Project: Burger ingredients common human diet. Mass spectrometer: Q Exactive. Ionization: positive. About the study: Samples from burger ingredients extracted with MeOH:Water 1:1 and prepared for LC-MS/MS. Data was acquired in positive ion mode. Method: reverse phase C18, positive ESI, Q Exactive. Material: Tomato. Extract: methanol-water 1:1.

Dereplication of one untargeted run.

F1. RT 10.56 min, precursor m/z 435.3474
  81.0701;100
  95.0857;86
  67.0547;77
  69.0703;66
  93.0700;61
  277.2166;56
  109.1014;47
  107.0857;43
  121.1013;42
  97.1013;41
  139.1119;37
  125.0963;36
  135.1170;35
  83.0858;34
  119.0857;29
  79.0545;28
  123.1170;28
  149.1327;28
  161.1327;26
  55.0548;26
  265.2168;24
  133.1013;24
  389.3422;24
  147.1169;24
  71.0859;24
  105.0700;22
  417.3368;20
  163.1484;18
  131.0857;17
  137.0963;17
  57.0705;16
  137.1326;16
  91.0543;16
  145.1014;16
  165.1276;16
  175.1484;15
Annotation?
Composition C27H47O4+; not identified further. Estimated probability 0.97.
Assigned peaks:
  417.3368 C27H45O3+ loss of H2O
  389.3422 C26H45O2+ loss of CH2O2
  277.2166 C18H29O2+ loss of C9H18O2
  265.2168 C17H29O2+ loss of C10H18O2
  175.1484 C13H19+
  165.1276 C11H17O+
  163.1484 C12H19+
  161.1327 C12H17+
  149.1327 C11H17+
  147.1169 C11H15+
  145.1014 C11H13+
  139.1119 C9H15O+
  137.1326 C10H17+
  137.0963 C9H13O+
  135.1170 C10H15+
  133.1013 C10H13+
  131.0857 C10H11+
  125.0963 C8H13O+
  123.1170 C9H15+
  119.0857 C9H11+
  109.1014 C8H13+
  107.0857 C8H11+
  105.0700 C8H9+
  97.1013 C7H13+
  95.0857 C7H11+
  93.0700 C7H9+
  91.0543 C7H7+
  83.0858 C6H11+
  81.0701 C6H9+
  79.0545 C6H7+
  71.0859 C5H11+
  69.0703 C5H9+
  67.0547 C5H7+
  57.0705 C4H9+
  55.0548 C4H7+

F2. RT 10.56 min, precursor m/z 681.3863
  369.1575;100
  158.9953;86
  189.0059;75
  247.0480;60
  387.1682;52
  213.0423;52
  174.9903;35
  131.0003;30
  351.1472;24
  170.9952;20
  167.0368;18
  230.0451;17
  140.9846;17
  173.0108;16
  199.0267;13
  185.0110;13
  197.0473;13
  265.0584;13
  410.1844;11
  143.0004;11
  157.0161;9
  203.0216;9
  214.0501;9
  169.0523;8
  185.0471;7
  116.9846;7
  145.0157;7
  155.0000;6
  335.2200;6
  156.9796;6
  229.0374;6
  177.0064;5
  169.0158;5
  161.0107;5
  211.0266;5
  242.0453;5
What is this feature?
Unknown.

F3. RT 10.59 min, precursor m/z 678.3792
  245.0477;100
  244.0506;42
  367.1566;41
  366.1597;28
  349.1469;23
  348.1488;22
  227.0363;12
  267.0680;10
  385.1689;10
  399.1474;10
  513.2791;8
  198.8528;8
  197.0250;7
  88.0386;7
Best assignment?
No annotation.
